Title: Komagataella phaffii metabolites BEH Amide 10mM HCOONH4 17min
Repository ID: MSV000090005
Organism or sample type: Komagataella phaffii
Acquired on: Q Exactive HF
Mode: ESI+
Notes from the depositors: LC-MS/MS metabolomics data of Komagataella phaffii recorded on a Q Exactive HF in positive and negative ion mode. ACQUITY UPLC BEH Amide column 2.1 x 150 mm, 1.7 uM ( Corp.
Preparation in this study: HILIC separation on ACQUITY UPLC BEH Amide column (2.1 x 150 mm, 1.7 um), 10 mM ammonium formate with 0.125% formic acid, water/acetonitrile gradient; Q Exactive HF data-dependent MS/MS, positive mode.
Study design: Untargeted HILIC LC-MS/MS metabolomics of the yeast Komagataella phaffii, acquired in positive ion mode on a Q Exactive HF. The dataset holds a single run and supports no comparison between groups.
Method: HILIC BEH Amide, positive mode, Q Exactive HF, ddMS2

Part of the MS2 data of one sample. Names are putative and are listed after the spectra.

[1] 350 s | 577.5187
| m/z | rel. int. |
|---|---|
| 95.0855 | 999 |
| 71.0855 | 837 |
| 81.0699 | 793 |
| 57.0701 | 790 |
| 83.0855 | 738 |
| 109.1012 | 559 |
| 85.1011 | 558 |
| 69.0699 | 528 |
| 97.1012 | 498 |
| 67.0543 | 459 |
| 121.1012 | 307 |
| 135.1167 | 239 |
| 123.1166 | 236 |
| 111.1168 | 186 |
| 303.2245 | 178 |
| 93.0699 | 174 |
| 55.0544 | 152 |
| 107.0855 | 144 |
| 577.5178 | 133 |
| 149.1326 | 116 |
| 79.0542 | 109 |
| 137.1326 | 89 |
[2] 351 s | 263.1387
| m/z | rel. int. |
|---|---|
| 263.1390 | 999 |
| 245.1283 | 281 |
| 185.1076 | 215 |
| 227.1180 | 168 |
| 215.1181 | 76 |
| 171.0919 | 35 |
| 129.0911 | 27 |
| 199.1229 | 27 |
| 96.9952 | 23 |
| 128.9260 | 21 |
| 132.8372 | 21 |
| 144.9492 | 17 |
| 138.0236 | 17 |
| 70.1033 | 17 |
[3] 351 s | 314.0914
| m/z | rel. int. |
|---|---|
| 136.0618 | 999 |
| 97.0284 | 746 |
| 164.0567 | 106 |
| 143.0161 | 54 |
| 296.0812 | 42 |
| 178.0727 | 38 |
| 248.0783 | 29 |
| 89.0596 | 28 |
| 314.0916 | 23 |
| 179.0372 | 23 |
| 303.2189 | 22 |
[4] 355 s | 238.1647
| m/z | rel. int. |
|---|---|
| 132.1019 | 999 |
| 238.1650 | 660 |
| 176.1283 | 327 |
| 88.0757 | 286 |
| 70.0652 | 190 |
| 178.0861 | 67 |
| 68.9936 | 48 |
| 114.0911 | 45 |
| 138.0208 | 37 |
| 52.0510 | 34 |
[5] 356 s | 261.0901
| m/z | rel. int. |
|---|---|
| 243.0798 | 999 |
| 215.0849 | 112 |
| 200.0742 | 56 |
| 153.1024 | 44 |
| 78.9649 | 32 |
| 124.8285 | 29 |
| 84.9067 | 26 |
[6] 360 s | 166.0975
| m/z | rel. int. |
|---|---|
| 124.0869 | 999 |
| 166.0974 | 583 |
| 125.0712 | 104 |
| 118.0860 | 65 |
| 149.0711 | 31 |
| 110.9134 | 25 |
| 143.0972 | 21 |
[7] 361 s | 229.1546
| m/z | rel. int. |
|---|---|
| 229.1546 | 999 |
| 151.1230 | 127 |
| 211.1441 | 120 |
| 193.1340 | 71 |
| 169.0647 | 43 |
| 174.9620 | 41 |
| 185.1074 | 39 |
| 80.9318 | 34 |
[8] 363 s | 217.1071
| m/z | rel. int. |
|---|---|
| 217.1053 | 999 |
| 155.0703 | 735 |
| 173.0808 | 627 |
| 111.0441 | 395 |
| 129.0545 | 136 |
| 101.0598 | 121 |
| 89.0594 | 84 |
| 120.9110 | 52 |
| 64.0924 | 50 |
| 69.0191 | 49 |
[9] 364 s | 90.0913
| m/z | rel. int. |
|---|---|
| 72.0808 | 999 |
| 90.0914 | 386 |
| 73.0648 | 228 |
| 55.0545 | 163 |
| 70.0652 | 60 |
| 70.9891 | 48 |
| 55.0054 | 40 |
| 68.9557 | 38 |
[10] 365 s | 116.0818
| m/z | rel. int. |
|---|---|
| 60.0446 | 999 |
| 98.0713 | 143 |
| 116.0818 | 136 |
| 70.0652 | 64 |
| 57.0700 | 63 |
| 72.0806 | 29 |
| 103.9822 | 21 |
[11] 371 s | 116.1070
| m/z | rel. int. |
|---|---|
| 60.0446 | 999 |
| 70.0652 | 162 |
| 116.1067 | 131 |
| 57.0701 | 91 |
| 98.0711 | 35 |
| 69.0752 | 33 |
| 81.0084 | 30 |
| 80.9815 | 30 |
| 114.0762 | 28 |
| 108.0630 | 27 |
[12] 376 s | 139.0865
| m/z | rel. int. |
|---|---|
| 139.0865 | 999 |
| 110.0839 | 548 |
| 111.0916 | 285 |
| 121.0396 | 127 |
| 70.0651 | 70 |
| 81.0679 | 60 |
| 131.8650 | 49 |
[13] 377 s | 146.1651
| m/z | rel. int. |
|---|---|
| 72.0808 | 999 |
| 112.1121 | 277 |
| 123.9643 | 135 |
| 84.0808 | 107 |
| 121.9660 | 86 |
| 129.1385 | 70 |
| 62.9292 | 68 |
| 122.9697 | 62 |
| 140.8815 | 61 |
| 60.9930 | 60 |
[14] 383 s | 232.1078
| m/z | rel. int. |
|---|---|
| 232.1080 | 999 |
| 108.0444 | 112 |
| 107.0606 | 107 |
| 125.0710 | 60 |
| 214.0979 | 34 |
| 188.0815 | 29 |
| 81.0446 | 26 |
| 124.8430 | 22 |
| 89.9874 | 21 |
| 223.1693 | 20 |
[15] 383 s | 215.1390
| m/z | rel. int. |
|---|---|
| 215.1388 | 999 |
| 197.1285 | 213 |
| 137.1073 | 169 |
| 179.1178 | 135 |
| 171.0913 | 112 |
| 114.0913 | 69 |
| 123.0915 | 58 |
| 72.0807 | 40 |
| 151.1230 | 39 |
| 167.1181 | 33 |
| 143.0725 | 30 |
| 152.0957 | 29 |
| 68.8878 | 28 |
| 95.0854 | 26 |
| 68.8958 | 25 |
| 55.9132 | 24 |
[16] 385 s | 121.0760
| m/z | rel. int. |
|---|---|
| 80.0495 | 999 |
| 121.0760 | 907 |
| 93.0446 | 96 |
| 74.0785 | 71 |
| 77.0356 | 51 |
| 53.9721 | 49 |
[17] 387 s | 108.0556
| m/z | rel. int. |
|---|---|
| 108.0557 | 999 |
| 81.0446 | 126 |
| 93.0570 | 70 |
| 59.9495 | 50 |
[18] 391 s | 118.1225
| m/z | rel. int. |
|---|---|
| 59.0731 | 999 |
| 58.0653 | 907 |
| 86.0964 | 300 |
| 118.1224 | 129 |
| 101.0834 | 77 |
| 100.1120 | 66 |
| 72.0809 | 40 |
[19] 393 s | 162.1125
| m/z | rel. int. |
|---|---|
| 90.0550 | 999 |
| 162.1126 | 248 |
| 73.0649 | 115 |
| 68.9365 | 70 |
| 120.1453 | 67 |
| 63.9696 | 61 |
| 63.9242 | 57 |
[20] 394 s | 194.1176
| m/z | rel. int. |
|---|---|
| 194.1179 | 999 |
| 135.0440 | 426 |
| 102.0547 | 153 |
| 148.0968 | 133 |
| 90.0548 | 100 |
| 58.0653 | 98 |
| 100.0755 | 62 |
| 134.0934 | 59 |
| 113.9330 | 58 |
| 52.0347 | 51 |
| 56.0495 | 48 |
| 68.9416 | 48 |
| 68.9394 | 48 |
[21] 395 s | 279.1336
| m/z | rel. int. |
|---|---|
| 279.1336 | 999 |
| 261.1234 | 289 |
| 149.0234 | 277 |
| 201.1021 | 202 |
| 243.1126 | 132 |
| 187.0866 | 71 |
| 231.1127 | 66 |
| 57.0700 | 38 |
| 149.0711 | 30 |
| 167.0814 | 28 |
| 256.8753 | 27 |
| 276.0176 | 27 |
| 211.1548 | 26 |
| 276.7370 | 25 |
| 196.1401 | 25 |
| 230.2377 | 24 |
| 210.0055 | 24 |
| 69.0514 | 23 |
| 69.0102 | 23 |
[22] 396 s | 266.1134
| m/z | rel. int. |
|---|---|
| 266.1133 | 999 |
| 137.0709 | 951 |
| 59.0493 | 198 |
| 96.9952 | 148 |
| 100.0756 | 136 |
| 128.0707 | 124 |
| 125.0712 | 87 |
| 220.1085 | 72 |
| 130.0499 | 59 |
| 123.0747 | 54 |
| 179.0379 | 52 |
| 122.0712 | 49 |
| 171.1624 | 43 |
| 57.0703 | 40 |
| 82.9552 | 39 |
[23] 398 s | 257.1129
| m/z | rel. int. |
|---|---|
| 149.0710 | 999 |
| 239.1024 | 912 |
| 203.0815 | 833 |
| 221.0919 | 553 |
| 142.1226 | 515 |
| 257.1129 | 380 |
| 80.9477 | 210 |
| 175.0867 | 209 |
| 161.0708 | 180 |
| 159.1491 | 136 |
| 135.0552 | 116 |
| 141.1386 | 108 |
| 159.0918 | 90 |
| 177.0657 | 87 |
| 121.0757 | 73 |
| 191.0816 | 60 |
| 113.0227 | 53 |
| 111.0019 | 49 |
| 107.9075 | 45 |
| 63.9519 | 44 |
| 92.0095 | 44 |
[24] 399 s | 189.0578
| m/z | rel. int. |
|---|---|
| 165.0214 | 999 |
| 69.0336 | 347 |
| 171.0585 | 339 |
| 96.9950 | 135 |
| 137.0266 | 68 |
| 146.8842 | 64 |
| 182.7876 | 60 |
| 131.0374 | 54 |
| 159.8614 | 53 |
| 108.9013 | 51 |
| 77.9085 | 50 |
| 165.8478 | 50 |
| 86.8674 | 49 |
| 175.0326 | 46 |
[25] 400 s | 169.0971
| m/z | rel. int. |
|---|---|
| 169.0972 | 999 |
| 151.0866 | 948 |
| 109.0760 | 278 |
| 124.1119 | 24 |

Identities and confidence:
1 (577.5187): Best ion formula, uncertain: C37H69O4+.
Peak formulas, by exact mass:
577.5178 = C37H69O4+ (precursor)
149.1326 = C11H17+
137.1326 = C10H17+
135.1167 = C10H15+
123.1166 = C9H15+
121.1012 = C9H13+
111.1168 = C8H15+
109.1012 = C8H13+
107.0855 = C8H11+
97.1012 = C7H13+
95.0855 = C7H11+
93.0699 = C7H9+
85.1011 = C6H13+
83.0855 = C6H11+
81.0699 = C6H9+
79.0542 = C6H7+
71.0855 = C5H11+
69.0699 = C5H9+
67.0543 = C5H7+
57.0701 = C4H9+
55.0544 = C4H7+
2 (263.1387): The ion is C14H19N2O3+.
Peak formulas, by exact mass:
263.1390 = C14H19N2O3+ (precursor)
245.1283 = C14H17N2O2+ loss of H2O
227.1180 = C14H15N2O+ loss of 2 H2O
215.1181 = C13H15N2O+ loss of CH4O2
199.1229 = C13H15N2+ loss of CH2O2 + H2O
185.1076 = C12H13N2+ loss of C2H6O3
171.0919 = C11H11N2+ loss of C3H8O3
129.0911 = C7H13O2+ loss of C7H6N2O
3 (314.0914): C11H15N5O4S, [M+H]+: 5'-Deoxy-5'-(methylsulfinyl)adenosine or an isomer (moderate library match). CS(=O)CC1OC(n2cnc3c(N)ncnc32)C(O)C1O.
Peak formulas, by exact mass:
314.0916 = C11H16N5O4S+ (precursor)
178.0727 = C7H8N5O+ loss of C4H8O3S
164.0567 = C6H6N5O+ loss of C5H10O3S
143.0161 = C6H7O2S+ loss of C5H9N5O2
136.0618 = C5H6N5+ loss of C6H10O4S
97.0284 = C5H5O2+
4 (238.1647): C10H24NO5+; most likely C10H23NO5 as [M+H]+. No structure assigned.
Ranked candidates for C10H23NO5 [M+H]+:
OCCOCCOCCN(CCO)CCO, p=0.12
OCCOCCNCCOCCOCCO, p=0.09
not listed, p=0.79
Peak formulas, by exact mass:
238.1650 = C10H24NO5+ (precursor)
176.1283 = C8H18NO3+ loss of C2H6O2
132.1019 = C6H14NO2+ loss of C4H10O3
114.0911 = C6H12NO+ loss of C4H12O4
88.0757 = C4H10NO+ loss of C6H14O4
70.0652 = C4H8N+ loss of C6H16O5
5 (261.0901): C10H17N2O4S+; most likely C10H16N2O4S as [M+H]+. No structure assigned. Class: Biotin and derivatives.
Ranked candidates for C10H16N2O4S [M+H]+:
Biotin sulfoxide, O=C(O)CCCCC1C2NC(=O)NC2C[S+]1[O-], p=0.46
not listed, p=0.54
Peak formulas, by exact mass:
243.0798 = C10H15N2O3S+ loss of H2O
215.0849 = C9H15N2O2S+ loss of CH2O2
200.0742 = C9H14NO2S+ loss of CH3NO2
153.1024 = C8H13N2O+ loss of C2H4O3S
6 (166.0975): Not annotated.
7 (229.1546): The ion is C11H21N2O3+.
Ranked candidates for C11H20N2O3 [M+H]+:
6-(5-ethyl-2-oxoimidazolidin-4-yl)hexanoic acid, CCC1NC(=O)NC1CCCCCC(=O)O, p=0.12
not listed, p=0.88
Peak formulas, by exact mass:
229.1546 = C11H21N2O3+ (precursor)
211.1441 = C11H19N2O2+ loss of H2O
193.1340 = C11H17N2O+ loss of 2 H2O
151.1230 = C9H15N2+ loss of C2H6O3
8 (217.1071): Unknown.
9 (90.0913): C4H12NO+; most likely C4H11NO as [M+H]+. No structure assigned.
Ranked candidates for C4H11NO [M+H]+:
Dimethylethanolamine, CN(C)CCO, p=0.40
4-Amino-1-butanol, NCCCCO, p=0.09
3-aminobutan-2-ol, CC(N)C(C)O, p=0.04
not listed, p=0.47
Peak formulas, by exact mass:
90.0914 = C4H12NO+ (precursor)
73.0648 = C4H9O+ loss of NH3
72.0808 = C4H10N+ loss of H2O
55.0545 = C4H7+ loss of H2O + NH3
10 (116.0818): C4H10N3O+; most likely C4H9N3O as [M+H]+. No structure assigned.
Peak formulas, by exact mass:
116.0818 = C4H10N3O+ (precursor)
98.0713 = C4H8N3+ loss of H2O
60.0446 = C2H6NO+ loss of C2H4N2
11 (116.1070): The ion is C6H14NO+.
Peak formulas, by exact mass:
116.1067 = C6H14NO+ (precursor)
70.0652 = C4H8N+ loss of C2H6O
60.0446 = C2H6NO+ loss of C4H8
57.0701 = C4H9+ loss of C2H5NO
12 (139.0865): The ion is C7H11N2O+.
Peak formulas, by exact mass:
139.0865 = C7H11N2O+ (precursor)
111.0916 = C6H11N2+ loss of CO
70.0651 = C4H8N+ loss of C3H3NO
13 (146.1651): Putatively spermidine (C7H19N3, [M+H]+): C(N)CCCNCCCN No standard was run, so an isomer is possible.
Peak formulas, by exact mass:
129.1385 = C7H17N2+ loss of NH3
72.0808 = C4H10N+ loss of C3H10N2
14 (232.1078): The ion is C12H14N3O2+.
Peak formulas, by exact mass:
232.1080 = C12H14N3O2+ (precursor)
214.0979 = C12H12N3O+ loss of H2O
188.0815 = C10H10N3O+ loss of C2H4O
125.0710 = C6H9N2O+ loss of C6H5NO
108.0444 = C6H6NO+ loss of C6H8N2O
107.0606 = C6H7N2+ loss of C6H7NO2
81.0446 = C4H5N2+ loss of C8H9NO2
15 (215.1390): C10H19N2O3+; most likely C10H18N2O3 as [M+H]+. No structure assigned. Class: Fatty Acyls.
Ranked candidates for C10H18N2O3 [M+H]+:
Dethiobiotin, CC1NC(=O)NC1CCCCCC(=O)O, p=0.41
CCN=C1CC2OC(CO)C(O)CC2N1, p=0.07
not listed, p=0.52
Peak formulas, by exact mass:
215.1388 = C10H19N2O3+ (precursor)
197.1285 = C10H17N2O2+ loss of H2O
179.1178 = C10H15N2O+ loss of 2 H2O
167.1181 = C9H15N2O+ loss of CH4O2
151.1230 = C9H15N2+ loss of CH2O2 + H2O
143.0725 = C10H9N+•
137.1073 = C8H13N2+ loss of C2H6O3
123.0915 = C7H11N2+ loss of C3H8O3
114.0913 = C6H12NO+ loss of C4H7NO2
95.0854 = C7H11+ loss of C3H8N2O3
72.0807 = C4H10N+ loss of C6H9NO3
16 (121.0760): The ion is C7H9N2+.
Peak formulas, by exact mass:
121.0760 = C7H9N2+ (precursor)
93.0446 = C5H5N2+ loss of C2H4
80.0495 = C5H6N+ loss of C2H3N
17 (108.0556): C5H6N3+; most likely C5H5N3 as [M+H]+. No structure assigned.
Ranked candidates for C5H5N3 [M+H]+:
2-(1H-imidazol-5-yl)acetonitrile, N#CCc1cnc[nH]1, p=0.14
not listed, p=0.86
Peak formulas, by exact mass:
108.0557 = C5H6N3+ (precursor)
81.0446 = C4H5N2+ loss of HCN
18 (118.1225): The ion is C6H16NO+.
Peak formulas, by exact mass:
118.1224 = C6H16NO+ (precursor)
100.1120 = C6H14N+ loss of H2O
86.0964 = C5H12N+ loss of CH4O
72.0809 = C4H10N+ loss of C2H6O
58.0653 = C3H8N+ loss of C3H8O
19 (162.1125): The ion is C7H16NO3+.
Peak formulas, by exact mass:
162.1126 = C7H16NO3+ (precursor)
90.0550 = C3H8NO2+ loss of C4H8O
73.0649 = C4H9O+ loss of C3H7NO2
20 (194.1176): C11H16NO2+; most likely C11H15NO2 as [M+H]+. No structure assigned.
Ranked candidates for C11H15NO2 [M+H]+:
1,3-Benzodioxolylbutanamine, CCC(N)Cc1ccc2c(c1)OCO2, p=0.10
CCC(N)Cc1ccc2cc1OCO2, p=0.06
CNC(C)Cc1cccc(C(=O)O)c1 (in silico), p=0.04
not listed, p=0.80
Peak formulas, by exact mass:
194.1179 = C11H16NO2+ (precursor)
135.0440 = C8H7O2+ loss of C3H9N
102.0547 = C4H8NO2+ loss of C7H8
100.0755 = C5H10NO+ loss of C6H6O
90.0548 = C3H8NO2+ loss of C8H8
58.0653 = C3H8N+ loss of C8H8O2
56.0495 = C3H6N+ loss of C8H10O2
21 (279.1336): Level 4: C14H18N2O4 | [M+H]+.
Peak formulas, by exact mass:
279.1336 = C14H19N2O4+ (precursor)
261.1234 = C14H17N2O3+ loss of H2O
243.1126 = C14H15N2O2+ loss of 2 H2O
231.1127 = C13H15N2O2+ loss of CH4O2
201.1021 = C12H13N2O+ loss of C2H6O3
187.0866 = C11H11N2O+ loss of C3H8O3
167.0814 = C8H11N2O2+ loss of C6H8O2
149.0711 = C8H9N2O+ loss of C6H10O3
149.0234 = C8H5O3+ loss of C6H14N2O
57.0700 = C4H9+
22 (266.1134): C12H16N3O4+; most likely C12H15N3O4 as [M+H]+. No structure assigned.
Ranked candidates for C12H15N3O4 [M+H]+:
Agaritinal, NC(CCC(=O)NNc1ccc(C=O)cc1)C(=O)O, p=0.11
NC(=O)c1ccc(NC(=O)CCC(N)C(=O)O)cc1 (in silico), p=0.10
NC(=O)c1cccc(NC(=O)CCC(N)C(=O)O)c1 (in silico), p=0.04
not listed, p=0.75
Peak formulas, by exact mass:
266.1133 = C12H16N3O4+ (precursor)
220.1085 = C11H14N3O2+ loss of CH2O2
137.0709 = C7H9N2O+ loss of C5H7NO3
130.0499 = C5H8NO3+ loss of C7H8N2O
128.0707 = C6H10NO2+ loss of C6H6N2O2
125.0712 = C6H9N2O+ loss of C6H7NO3
122.0712 = C6H8N3+ loss of C6H8O4
100.0756 = C5H10NO+ loss of C7H6N2O3
59.0493 = C3H7O+
57.0703 = C4H9+
23 (257.1129): C11H17N2O5+; most likely C11H16N2O5 as [M+H]+. No structure assigned.
Peak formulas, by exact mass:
257.1129 = C11H17N2O5+ (precursor)
239.1024 = C11H15N2O4+ loss of H2O
221.0919 = C11H13N2O3+ loss of 2 H2O
203.0815 = C11H11N2O2+ loss of 3 H2O
191.0816 = C10H11N2O2+ loss of CH6O3
177.0657 = C9H9N2O2+ loss of C2H8O3
175.0867 = C10H11N2O+ loss of CH6O4
161.0708 = C9H9N2O+ loss of C2H8O4
159.0918 = C10H11N2+ loss of CH6O5
149.0710 = C8H9N2O+ loss of C3H8O4
142.1226 = C8H16NO+ loss of C3HNO4
141.1386 = C8H17N2+ loss of C3O5
135.0552 = C7H7N2O+ loss of C4H10O4
121.0757 = C7H9N2+ loss of C4H8O5
113.0227 = C5H5O3+ loss of C6H12N2O2
24 (189.0578): Not annotated.
25 (169.0971): C8H13N2O2+; most likely C8H12N2O2 as [M+H]+. No structure assigned.
Peak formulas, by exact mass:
169.0972 = C8H13N2O2+ (precursor)
151.0866 = C8H11N2O+ loss of H2O
109.0760 = C6H9N2+ loss of C2H4O2
